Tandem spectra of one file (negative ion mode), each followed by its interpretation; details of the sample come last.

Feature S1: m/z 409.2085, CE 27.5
59.0139 999 C2H3O2-
61.9884 50
71.0139 191 C3H3O2-
72.9931 25
73.0295 38
83.0139 33
85.0296 119 C4H5O2-
87.0087 43 C3H3O3-
89.0245 182 C3H5O3-
93.0347 77 C6H5O-
95.0139 23
96.9601 36
99.0087 24
101.0245 162 C4H5O3-
101.0608 37
113.0245 108 C5H5O3-
119.0353 63 C4H7O4-
143.0349 27
161.0248 23
161.0457 83 C6H9O5-
173.0456 72 C7H9O5-
179.0565 70 C6H11O6-
191.0565 352 C7H11O6-
192.0598 34
305.1613 179 C14H25O7-
331.1757 29
349.1858 65
351.1293 46
What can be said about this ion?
Composition C18H33O10-; not identified further. (p = 0.99).

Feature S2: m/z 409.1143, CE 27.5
59.0139 66 C2H3O2-
71.0139 23 C3H3O2-
85.0295 91 C4H5O2-
87.0088 30 C3H3O3-
93.0347 53 C6H5O-
116.9288 27
127.0403 26 C6H7O3-
173.0455 31 C7H9O5-
173.0609 53
191.0563 999 C7H11O6-
192.0597 42
217.0509 49 C12H9O4-
409.1155 23 C19H21O10- precursor
Annotation?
Level 3: related to the [M-H]- ion of 1-Caffeoylquinic acid, O=C(C=Cc1ccc(O)c(O)c1)OC1(C(=O)O)CC(O)C(O)C(O)C1, with +C3H4O (+56.0262 Da). Likely C19H22O10, observed as [M-H]-. The scaffold is a hypothesis.

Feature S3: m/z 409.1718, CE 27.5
55.0188 57 C3H3O-
57.0345 68 C3H5O-
58.0060 41
59.0139 888 C2H3O2-
61.9882 35
71.0139 999 C3H3O2-
72.0173 25
72.9932 61 C2HO3-
73.0295 227 C3H5O2-
83.0140 121 C4H3O2-
85.0296 342 C4H5O2-
87.0088 59 C3H3O3-
89.0245 710 C3H5O3-
95.0142 52 C5H3O2-
99.0090 90 C4H3O3-
101.0245 742 C4H5O3-
113.0246 435 C5H5O3-
119.0352 310 C4H7O4-
125.0247 56 C6H5O3-
131.0349 73 C5H7O4-
143.0351 98 C6H7O4-
159.0302 47 C6H7O5-
161.0457 314 C6H9O5-
179.0562 407 C6H11O6-
191.0562 127 C7H11O6-
221.0663 128 C8H13O7-
247.1179 49
409.1724 204 C17H29O11- precursor
Identity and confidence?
Composition C17H29O11-; not identified further. (p = 1.00).

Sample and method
Source given for the study: Juncus setchuensis
Acquired on: Q Exactive
Dataset: Reference metabolome of Juncus setchuensis, several tissues, redundant spectra removed
